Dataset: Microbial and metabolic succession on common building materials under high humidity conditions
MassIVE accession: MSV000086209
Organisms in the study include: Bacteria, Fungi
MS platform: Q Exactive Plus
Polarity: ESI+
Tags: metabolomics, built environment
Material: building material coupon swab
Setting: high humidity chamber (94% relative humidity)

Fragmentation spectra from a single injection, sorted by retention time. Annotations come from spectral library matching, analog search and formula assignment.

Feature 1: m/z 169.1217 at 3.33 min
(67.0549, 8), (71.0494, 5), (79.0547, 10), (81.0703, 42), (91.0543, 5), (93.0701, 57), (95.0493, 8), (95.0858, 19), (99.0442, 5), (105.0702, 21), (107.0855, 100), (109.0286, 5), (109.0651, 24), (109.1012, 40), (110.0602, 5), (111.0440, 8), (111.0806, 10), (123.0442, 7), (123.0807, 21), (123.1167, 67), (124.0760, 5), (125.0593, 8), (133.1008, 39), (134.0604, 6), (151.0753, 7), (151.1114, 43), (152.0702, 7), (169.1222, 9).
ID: Ion C10H17O2+, likely [M+H]+ of C10H16O2; structure open. (p = 0.95).
Peak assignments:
m/z 169.1222 C10H17O2+ (precursor)
m/z 151.1114 C10H15O+
m/z 133.1008 C10H13+
m/z 125.0593 C7H9O2+
m/z 123.1167 C9H15+
m/z 123.0807 C8H11O+
m/z 111.0806 C7H11O+
m/z 111.0440 C6H7O2+
m/z 109.1012 C8H13+
m/z 109.0651 C7H9O+
m/z 107.0855 C8H11+
m/z 105.0702 C8H9+
m/z 99.0442 C5H7O2+
m/z 95.0858 C7H11+
m/z 95.0493 C6H7O+
m/z 93.0701 C7H9+
m/z 91.0543 C7H7+
m/z 81.0703 C6H9+
m/z 79.0547 C6H7+
m/z 71.0494 C4H7O+
m/z 67.0549 C5H7+

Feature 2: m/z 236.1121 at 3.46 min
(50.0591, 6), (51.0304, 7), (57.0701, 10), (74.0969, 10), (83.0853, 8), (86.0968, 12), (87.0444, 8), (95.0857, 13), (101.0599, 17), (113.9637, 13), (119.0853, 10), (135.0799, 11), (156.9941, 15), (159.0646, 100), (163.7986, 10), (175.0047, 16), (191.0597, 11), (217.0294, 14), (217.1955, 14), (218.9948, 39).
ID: Ion formula C9H18NO6+; adduct and structure open. (p = 0.93).
Peak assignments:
m/z 159.0646 C7H11O4+
m/z 101.0599 C5H9O2+
m/z 95.0857 C7H11+
m/z 87.0444 C4H7O2+
m/z 83.0853 C6H11+
m/z 57.0701 C4H9+
Structure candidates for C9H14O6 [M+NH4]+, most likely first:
39% triacetin, CC(=O)OCC(COC(C)=O)OC(C)=O
5% dimethyl 3-acetyloxypentanedioate, COC(=O)CC(CC(=O)OC)OC(C)=O
56% none of these

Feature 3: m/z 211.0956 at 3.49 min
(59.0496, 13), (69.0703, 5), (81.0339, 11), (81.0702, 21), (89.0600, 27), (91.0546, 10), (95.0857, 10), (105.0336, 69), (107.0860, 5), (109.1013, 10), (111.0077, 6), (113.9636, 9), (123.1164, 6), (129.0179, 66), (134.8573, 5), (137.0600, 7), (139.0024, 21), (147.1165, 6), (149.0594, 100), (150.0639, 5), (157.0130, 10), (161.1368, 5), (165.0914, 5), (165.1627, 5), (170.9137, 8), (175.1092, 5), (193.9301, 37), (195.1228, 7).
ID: Ion C11H15O4+, likely [M+H]+ of C11H14O4; structure open. (p = 0.97).
Peak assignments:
m/z 165.0914 C10H13O2+
m/z 149.0594 C9H9O2+
m/z 137.0600 C8H9O2+
m/z 129.0179 C5H5O4+
m/z 123.1164 C9H15+
m/z 111.0077 C5H3O3+
m/z 109.1013 C8H13+
m/z 107.0860 C8H11+
m/z 105.0336 C7H5O+
m/z 95.0857 C7H11+
m/z 91.0546 C7H7+
m/z 89.0600 C4H9O2+
m/z 81.0702 C6H9+
m/z 81.0339 C5H5O+
m/z 69.0703 C5H9+
m/z 59.0496 C3H7O+
Structure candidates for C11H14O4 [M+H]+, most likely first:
21% 2-(2-Hydroxyethoxy)ethyl benzoate, O=C(OCCOCCO)c1ccccc1
79% none of these

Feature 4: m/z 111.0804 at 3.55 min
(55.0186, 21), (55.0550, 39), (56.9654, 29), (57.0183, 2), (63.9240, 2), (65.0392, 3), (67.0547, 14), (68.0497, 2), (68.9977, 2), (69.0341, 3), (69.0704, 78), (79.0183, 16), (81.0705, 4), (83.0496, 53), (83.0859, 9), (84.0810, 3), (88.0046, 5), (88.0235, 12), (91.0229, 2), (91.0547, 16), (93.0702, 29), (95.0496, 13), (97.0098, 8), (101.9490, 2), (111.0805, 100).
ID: Ion formula C7H11O+; adduct and structure open. (p = 0.99).
Peak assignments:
m/z 111.0805 C7H11O+ (precursor)
m/z 95.0496 C6H7O+
m/z 93.0702 C7H9+
m/z 83.0859 C6H11+
m/z 83.0496 C5H7O+
m/z 81.0705 C6H9+
m/z 69.0704 C5H9+
m/z 69.0341 C4H5O+
m/z 67.0547 C5H7+
m/z 65.0392 C5H5+
m/z 55.0550 C4H7+
m/z 55.0186 C3H3O+
Structure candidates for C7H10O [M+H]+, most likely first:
5% 4-methylhexa-3,5-dien-2-one, C=CC(C)=CC(C)=O
5% hepta-3,5-dien-2-one, CC=CC=CC(C)=O
90% none of these

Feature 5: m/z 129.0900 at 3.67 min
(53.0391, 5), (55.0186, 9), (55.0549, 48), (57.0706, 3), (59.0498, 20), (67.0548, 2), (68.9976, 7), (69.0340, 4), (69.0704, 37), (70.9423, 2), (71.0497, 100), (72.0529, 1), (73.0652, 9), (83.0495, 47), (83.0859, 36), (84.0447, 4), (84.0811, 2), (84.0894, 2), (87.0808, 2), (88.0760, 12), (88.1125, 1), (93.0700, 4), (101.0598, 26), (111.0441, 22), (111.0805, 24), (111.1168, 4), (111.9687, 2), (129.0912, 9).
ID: Ion C7H13O2+, likely [M+H]+ of C7H12O2; structure open. (p = 0.91).
Peak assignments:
m/z 129.0912 C7H13O2+ (precursor)
m/z 111.0805 C7H11O+
m/z 101.0598 C5H9O2+
m/z 93.0700 C7H9+
m/z 83.0859 C6H11+
m/z 83.0495 C5H7O+
m/z 73.0652 C4H9O+
m/z 71.0497 C4H7O+
m/z 69.0704 C5H9+
m/z 69.0340 C4H5O+
m/z 59.0498 C3H7O+
m/z 55.0549 C4H7+
m/z 55.0186 C3H3O+
m/z 53.0391 C4H5+

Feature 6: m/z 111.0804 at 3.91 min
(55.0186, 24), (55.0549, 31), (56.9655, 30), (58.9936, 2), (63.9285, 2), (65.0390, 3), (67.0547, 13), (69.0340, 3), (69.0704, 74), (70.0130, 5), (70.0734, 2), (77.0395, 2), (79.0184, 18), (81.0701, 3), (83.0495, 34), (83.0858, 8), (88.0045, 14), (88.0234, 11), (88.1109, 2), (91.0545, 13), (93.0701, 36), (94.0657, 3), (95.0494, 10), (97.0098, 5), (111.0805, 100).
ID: Ion formula C7H11O+; adduct and structure open. (p = 0.99).
Peak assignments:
m/z 111.0805 C7H11O+ (precursor)
m/z 95.0494 C6H7O+
m/z 93.0701 C7H9+
m/z 83.0858 C6H11+
m/z 83.0495 C5H7O+
m/z 81.0701 C6H9+
m/z 69.0704 C5H9+
m/z 69.0340 C4H5O+
m/z 67.0547 C5H7+
m/z 65.0390 C5H5+
m/z 55.0549 C4H7+
m/z 55.0186 C3H3O+
Structure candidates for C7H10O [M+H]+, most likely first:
5% 4-methylhexa-3,5-dien-2-one, C=CC(C)=CC(C)=O
5% hepta-3,5-dien-2-one, CC=CC=CC(C)=O
90% none of these

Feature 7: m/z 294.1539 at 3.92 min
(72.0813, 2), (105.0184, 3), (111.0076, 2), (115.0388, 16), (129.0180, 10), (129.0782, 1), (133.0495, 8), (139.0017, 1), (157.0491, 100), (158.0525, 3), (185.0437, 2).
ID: Neutral formula C12H20O7 ([M+NH4]+); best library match Triethyl citrate, SMILES CCOC(=O)CC(O)(CC(=O)OCC)C(=O)OCC. Compound class: Organic acids and derivatives > Carboxylic acids and derivatives.
Peak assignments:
m/z 157.0491 C7H9O4+
m/z 133.0495 C5H9O4+
m/z 129.0180 C5H5O4+
m/z 115.0388 C5H7O3+
m/z 111.0076 C5H3O3+
m/z 105.0184 C3H5O4+

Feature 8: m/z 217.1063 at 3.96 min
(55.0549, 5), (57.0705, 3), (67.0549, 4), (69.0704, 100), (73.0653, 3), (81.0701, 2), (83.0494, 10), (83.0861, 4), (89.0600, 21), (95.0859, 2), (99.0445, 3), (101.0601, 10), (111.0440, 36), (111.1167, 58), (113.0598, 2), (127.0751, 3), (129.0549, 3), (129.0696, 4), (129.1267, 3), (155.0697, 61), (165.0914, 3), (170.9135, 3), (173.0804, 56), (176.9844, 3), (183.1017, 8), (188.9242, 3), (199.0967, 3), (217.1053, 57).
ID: No confident match or formula.

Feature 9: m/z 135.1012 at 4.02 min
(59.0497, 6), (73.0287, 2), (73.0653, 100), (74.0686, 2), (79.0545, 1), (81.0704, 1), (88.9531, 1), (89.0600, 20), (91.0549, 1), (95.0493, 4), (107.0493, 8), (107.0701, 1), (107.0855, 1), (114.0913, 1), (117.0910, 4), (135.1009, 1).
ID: Ion formula C6H15O3+; adduct and structure open. (p = 1.00).
Peak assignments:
m/z 135.1009 C6H15O3+ (precursor)
m/z 89.0600 C4H9O2+
m/z 73.0653 C4H9O+
m/z 59.0497 C3H7O+

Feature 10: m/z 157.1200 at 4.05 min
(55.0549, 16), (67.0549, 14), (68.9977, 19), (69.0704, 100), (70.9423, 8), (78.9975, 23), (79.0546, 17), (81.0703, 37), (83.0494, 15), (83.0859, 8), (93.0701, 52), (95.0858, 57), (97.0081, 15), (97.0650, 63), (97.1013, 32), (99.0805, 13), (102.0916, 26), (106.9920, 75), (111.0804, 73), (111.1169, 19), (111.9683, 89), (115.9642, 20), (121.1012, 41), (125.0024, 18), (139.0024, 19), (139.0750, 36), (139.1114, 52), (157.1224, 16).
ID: Ion formula C9H17O2+; adduct and structure open. (p = 0.92).
Peak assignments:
m/z 157.1224 C9H17O2+ (precursor)
m/z 139.1114 C9H15O+
m/z 121.1012 C9H13+
m/z 111.1169 C8H15+
m/z 111.0804 C7H11O+
m/z 99.0805 C6H11O+
m/z 97.1013 C7H13+
m/z 97.0650 C6H9O+
m/z 95.0858 C7H11+
m/z 93.0701 C7H9+
m/z 83.0859 C6H11+
m/z 83.0494 C5H7O+
m/z 81.0703 C6H9+
m/z 79.0546 C6H7+
m/z 69.0704 C5H9+
m/z 67.0549 C5H7+
m/z 55.0549 C4H7+

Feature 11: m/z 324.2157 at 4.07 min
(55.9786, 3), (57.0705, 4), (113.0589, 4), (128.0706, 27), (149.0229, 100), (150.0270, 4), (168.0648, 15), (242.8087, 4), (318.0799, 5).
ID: Ion formula C18H30NO4+; adduct and structure open. (p = 0.97).
Peak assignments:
m/z 168.0648 C8H10NO3+
m/z 149.0229 C8H5O3+
m/z 128.0706 C6H10NO2+
m/z 113.0589 C6H9O2+
m/z 57.0705 C4H9+
Structure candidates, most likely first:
9% CC(C)(C)OC(=O)N1CCCC(C(=O)OCC2CC=CCC2)C1 as [M+H]+ (in silico)
7% Dipentyl phthalate, CCCCCOC(=O)c1ccccc1C(=O)OCCCCC as [M+NH4]+
4% C#CCOC(=O)NC1(C(=O)OCCCCCCCC)CCCC1 as [M+H]+
3% Decyl hydrogen phthalate, CCCCCCCCCCOC(=O)c1ccccc1C(=O)O as [M+NH4]+
77% none of these

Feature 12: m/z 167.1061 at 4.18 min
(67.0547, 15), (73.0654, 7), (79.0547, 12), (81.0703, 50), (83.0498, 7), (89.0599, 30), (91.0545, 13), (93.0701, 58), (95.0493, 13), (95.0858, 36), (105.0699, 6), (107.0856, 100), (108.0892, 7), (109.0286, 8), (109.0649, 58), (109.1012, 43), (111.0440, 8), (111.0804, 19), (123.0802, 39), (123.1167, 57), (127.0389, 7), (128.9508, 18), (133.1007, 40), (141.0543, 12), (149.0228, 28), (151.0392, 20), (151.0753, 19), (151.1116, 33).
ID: Ion C10H15O2+, likely [M+H]+ of C10H14O2; structure open. (p = 0.74).
Peak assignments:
m/z 151.0753 C9H11O2+
m/z 123.1167 C9H15+
m/z 123.0802 C8H11O+
m/z 111.0804 C7H11O+
m/z 111.0440 C6H7O2+
m/z 109.1012 C8H13+
m/z 109.0649 C7H9O+
m/z 109.0286 C6H5O2+
m/z 107.0856 C8H11+
m/z 105.0699 C8H9+
m/z 95.0858 C7H11+
m/z 95.0493 C6H7O+
m/z 93.0701 C7H9+
m/z 91.0545 C7H7+
m/z 83.0498 C5H7O+
m/z 81.0703 C6H9+
m/z 79.0547 C6H7+
m/z 73.0654 C4H9O+
m/z 67.0547 C5H7+
Structure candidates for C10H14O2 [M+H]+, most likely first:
7% Nepetalactone, CC1=COC(=O)C2C(C)CCC12
4% Wine lactone, CC1=CC2OC(=O)C(C)C2CC1
89% none of these

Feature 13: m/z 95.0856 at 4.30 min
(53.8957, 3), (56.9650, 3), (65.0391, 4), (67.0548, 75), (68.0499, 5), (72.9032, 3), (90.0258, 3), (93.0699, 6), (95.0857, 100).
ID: Ion formula C7H11+; adduct and structure open. (p = 0.90).
Peak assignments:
m/z 95.0857 C7H11+ (precursor)
m/z 67.0548 C5H7+
m/z 65.0391 C5H5+

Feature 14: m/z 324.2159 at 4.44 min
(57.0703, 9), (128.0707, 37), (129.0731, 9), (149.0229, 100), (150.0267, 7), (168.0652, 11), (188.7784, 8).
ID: Ion formula C18H30NO4+; adduct and structure open. Likely class: Benzene and substituted derivatives. (p = 1.00).
Peak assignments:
m/z 168.0652 C8H10NO3+
m/z 149.0229 C8H5O3+
m/z 57.0703 C4H9+

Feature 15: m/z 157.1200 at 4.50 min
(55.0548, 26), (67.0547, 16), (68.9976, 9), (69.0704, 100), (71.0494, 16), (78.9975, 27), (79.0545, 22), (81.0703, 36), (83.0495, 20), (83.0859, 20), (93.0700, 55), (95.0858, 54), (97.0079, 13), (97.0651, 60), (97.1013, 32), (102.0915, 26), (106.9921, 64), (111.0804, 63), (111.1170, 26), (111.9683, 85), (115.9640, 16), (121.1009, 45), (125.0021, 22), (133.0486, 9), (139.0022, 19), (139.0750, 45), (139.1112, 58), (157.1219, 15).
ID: Ion formula C9H17O2+; adduct and structure open. (p = 0.92).
Peak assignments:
m/z 157.1219 C9H17O2+ (precursor)
m/z 139.1112 C9H15O+
m/z 121.1009 C9H13+
m/z 111.1170 C8H15+
m/z 111.0804 C7H11O+
m/z 97.1013 C7H13+
m/z 97.0651 C6H9O+
m/z 95.0858 C7H11+
m/z 93.0700 C7H9+
m/z 83.0859 C6H11+
m/z 83.0495 C5H7O+
m/z 81.0703 C6H9+
m/z 79.0545 C6H7+
m/z 71.0494 C4H7O+
m/z 69.0704 C5H9+
m/z 67.0547 C5H7+
m/z 55.0548 C4H7+

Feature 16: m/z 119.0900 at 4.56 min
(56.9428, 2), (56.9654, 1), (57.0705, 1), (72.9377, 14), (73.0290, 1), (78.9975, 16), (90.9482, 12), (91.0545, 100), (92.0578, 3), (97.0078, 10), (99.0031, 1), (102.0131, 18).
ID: No annotation.

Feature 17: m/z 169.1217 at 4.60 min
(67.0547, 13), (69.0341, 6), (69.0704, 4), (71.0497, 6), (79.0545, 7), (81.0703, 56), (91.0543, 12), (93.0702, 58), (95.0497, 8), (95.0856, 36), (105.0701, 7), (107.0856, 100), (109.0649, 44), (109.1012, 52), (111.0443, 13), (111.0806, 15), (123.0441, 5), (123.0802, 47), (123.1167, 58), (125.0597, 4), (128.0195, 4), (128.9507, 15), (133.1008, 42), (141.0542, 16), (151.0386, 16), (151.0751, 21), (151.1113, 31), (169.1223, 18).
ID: Ion C10H17O2+, likely [M+H]+ of C10H16O2; structure open. (p = 0.96).
Peak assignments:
m/z 169.1223 C10H17O2+ (precursor)
m/z 151.1113 C10H15O+
m/z 133.1008 C10H13+
m/z 125.0597 C7H9O2+
m/z 123.1167 C9H15+
m/z 123.0802 C8H11O+
m/z 111.0806 C7H11O+
m/z 111.0443 C6H7O2+
m/z 109.1012 C8H13+
m/z 109.0649 C7H9O+
m/z 107.0856 C8H11+
m/z 105.0701 C8H9+
m/z 95.0856 C7H11+
m/z 95.0497 C6H7O+
m/z 93.0702 C7H9+
m/z 91.0543 C7H7+
m/z 81.0703 C6H9+
m/z 79.0545 C6H7+
m/z 71.0497 C4H7O+
m/z 69.0341 C4H5O+
m/z 67.0547 C5H7+

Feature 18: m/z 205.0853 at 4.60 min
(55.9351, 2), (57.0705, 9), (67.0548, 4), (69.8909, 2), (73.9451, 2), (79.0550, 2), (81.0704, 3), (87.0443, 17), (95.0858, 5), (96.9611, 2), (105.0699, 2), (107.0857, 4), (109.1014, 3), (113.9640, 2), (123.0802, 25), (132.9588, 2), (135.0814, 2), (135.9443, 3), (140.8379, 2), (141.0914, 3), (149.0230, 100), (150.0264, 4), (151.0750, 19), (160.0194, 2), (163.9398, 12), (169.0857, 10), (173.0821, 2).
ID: Ion formula C12H13O3+; adduct and structure open. (p = 1.00).
Peak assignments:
m/z 151.0750 C9H11O2+
m/z 149.0230 C8H5O3+
m/z 123.0802 C8H11O+
m/z 87.0443 C4H7O2+
m/z 57.0705 C4H9+

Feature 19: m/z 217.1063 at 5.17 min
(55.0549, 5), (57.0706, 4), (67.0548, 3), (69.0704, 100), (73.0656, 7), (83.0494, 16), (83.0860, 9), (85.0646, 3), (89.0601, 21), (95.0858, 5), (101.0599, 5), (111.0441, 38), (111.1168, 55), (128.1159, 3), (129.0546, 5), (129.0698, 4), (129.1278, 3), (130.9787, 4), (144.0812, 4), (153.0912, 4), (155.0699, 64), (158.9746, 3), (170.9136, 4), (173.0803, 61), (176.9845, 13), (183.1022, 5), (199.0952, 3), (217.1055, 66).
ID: Ion C10H17O5+, likely [M+H]+ of C10H16O5; structure open. (p = 0.88).
Peak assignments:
m/z 217.1055 C10H17O5+ (precursor)
m/z 173.0803 C8H13O4+
m/z 155.0699 C8H11O3+
m/z 129.0546 C6H9O3+
m/z 111.1168 C8H15+
m/z 111.0441 C6H7O2+
m/z 101.0599 C5H9O2+
m/z 95.0858 C7H11+
m/z 89.0601 C4H9O2+
m/z 83.0860 C6H11+
m/z 83.0494 C5H7O+
m/z 73.0656 C4H9O+
m/z 69.0704 C5H9+
m/z 57.0706 C4H9+
m/z 55.0549 C4H7+
Structure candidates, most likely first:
30% Lactone G (AA-DEG), O=C1CCCCC(=O)OCCOCCO1 as [M+H]+
10% bis(2-hydroxyethyl) hexanedioate, O=C(CCCCC(=O)OCCO)OCCO as [M+H-H2O]+
3% 6-[2-(2-hydroxyethoxy)ethoxy]-6-oxohexanoic acid, O=C(O)CCCCC(=O)OCCOCCO as [M+H-H2O]+
57% none of these

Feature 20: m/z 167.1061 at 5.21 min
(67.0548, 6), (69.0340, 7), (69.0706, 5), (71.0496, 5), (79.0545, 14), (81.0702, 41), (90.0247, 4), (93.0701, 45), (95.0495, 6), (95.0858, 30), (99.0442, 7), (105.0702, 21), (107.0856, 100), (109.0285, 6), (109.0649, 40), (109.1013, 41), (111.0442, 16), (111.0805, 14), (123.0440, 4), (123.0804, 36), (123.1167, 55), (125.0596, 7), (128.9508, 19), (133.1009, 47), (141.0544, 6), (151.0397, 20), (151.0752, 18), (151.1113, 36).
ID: Ion C10H15O2+, likely [M+H]+ of C10H14O2; structure open. (p = 0.75).
Peak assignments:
m/z 151.0752 C9H11O2+
m/z 125.0596 C7H9O2+
m/z 123.1167 C9H15+
m/z 123.0804 C8H11O+
m/z 123.0440 C7H7O2+
m/z 111.0805 C7H11O+
m/z 111.0442 C6H7O2+
m/z 109.1013 C8H13+
m/z 109.0649 C7H9O+
m/z 109.0285 C6H5O2+
m/z 107.0856 C8H11+
m/z 105.0702 C8H9+
m/z 99.0442 C5H7O2+
m/z 95.0858 C7H11+
m/z 95.0495 C6H7O+
m/z 93.0701 C7H9+
m/z 81.0702 C6H9+
m/z 79.0545 C6H7+
m/z 71.0496 C4H7O+
m/z 69.0706 C5H9+
m/z 69.0340 C4H5O+
m/z 67.0548 C5H7+
Structure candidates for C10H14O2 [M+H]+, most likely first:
7% Nepetalactone, CC1=COC(=O)C2C(C)CCC12
4% Wine lactone, CC1=CC2OC(=O)C(C)C2CC1
89% none of these

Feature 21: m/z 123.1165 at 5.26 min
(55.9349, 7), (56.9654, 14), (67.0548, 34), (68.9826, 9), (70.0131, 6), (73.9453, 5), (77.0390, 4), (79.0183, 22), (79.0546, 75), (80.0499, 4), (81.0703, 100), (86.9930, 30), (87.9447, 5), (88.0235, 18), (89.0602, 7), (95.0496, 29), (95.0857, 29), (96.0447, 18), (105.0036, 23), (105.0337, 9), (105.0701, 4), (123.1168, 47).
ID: Ion formula C9H15+; adduct and structure open. Possibly formed in the source. (p = 0.96).
Peak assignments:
m/z 123.1168 C9H15+ (precursor)
m/z 95.0857 C7H11+
m/z 81.0703 C6H9+
m/z 79.0546 C6H7+
m/z 67.0548 C5H7+

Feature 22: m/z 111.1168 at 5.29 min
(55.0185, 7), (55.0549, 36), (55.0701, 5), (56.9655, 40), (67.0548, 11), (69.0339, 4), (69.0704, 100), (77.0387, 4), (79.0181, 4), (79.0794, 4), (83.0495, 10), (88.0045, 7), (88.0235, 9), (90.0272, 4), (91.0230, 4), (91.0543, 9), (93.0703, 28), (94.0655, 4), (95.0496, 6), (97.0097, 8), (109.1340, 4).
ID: Ion formula C8H15+; adduct and structure open. (p = 1.00).
Peak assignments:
m/z 69.0704 C5H9+
m/z 67.0548 C5H7+
m/z 55.0549 C4H7+
